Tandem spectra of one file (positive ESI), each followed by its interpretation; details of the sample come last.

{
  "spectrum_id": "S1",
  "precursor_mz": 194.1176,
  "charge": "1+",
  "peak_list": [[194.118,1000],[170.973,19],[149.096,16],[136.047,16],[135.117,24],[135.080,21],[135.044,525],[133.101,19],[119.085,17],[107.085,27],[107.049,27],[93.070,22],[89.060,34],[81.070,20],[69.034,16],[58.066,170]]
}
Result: Ion formula C11H16NO2+; adduct and structure open. (p = 1.00). Elutes at 2.7 min.
Ranked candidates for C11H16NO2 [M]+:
30% (4-carboxyphenyl)methyl-trimethylazanium, C[N+](C)(C)Cc1ccc(C(=O)O)cc1
70% other
Fragment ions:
58.066 C3H8N+ (loss of C8H8O2)
93.070 C7H9+ (loss of C4H7NO2)
107.049 C7H7O+ (loss of C4H9NO)
107.085 C8H11+ (loss of C3H5NO2)
135.044 C8H7O2+ (loss of C3H9N)
135.117 C10H15+ (loss of CHNO2)
194.118 C11H16NO2+ (precursor)

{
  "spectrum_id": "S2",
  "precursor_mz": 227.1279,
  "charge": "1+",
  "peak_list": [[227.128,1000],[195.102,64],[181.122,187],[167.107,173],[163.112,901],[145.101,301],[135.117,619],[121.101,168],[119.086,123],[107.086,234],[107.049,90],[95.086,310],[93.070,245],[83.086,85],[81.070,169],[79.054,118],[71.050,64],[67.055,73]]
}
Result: Likely formula C12H18O4 ([M+H]+, ion C12H19O4+). (p = 0.91). Elutes at 2.8 min.
Fragment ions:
67.055 C5H7+ (loss of C7H12O4)
71.050 C4H7O+ (loss of C8H12O3)
79.054 C6H7+ (loss of C6H12O4)
81.070 C6H9+ (loss of C6H10O4)
83.086 C6H11+ (loss of C6H8O4)
93.070 C7H9+ (loss of C5H10O4)
95.086 C7H11+ (loss of C5H8O4)
107.049 C7H7O+ (loss of C5H12O3)
107.086 C8H11+ (loss of C4H8O4)
119.086 C9H11+ (loss of C3H8O4)
121.101 C9H13+ (loss of C3H6O4)
135.117 C10H15+ (loss of C2H4O4)
145.101 C11H13+ (loss of CH6O4)
163.112 C11H15O+ (loss of CH2O2 + H2O)
167.107 C10H15O2+ (loss of C2H4O2)
181.122 C11H17O2+ (loss of CH2O2)
195.102 C11H15O3+ (loss of CH4O)
227.128 C12H19O4+ (precursor)

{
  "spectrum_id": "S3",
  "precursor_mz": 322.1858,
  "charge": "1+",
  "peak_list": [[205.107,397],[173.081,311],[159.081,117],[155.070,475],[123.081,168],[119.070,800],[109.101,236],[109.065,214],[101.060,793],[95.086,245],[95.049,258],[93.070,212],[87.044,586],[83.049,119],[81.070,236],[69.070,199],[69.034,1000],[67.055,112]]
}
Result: Likely formula C14H24O7 ([M+NH4]+, ion C14H28NO7+). (p = 0.95). Elutes at 2.7 min.
Ranked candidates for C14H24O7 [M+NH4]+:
48% COC(=O)CC(C)OC(=O)CC(C)OC(=O)CC(C)OC
7% CCOC(=O)CC(C)OC(=O)CC(C)OC(=O)CC(C)O
45% other
Fragment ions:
67.055 C5H7+
69.034 C4H5O+
69.070 C5H9+
81.070 C6H9+
83.049 C5H7O+
87.044 C4H7O2+
93.070 C7H9+
95.049 C6H7O+
95.086 C7H11+
101.060 C5H9O2+
109.065 C7H9O+
109.101 C8H13+
119.070 C5H11O3+
123.081 C8H11O+ (loss of C6H17NO6)
155.070 C8H11O3+ (loss of C6H17NO4)
159.081 C11H11O+ (loss of C3H17NO6)
173.081 C8H13O4+ (loss of C6H15NO3)
205.107 C9H17O5+ (loss of C5H11NO2)

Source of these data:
Source given for the study: environmental samples
Instrument: Q Exactive
Preparation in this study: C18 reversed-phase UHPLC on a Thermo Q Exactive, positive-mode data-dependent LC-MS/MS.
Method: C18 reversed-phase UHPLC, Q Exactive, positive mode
Data set: EMP 500 Metabolomics
Accession: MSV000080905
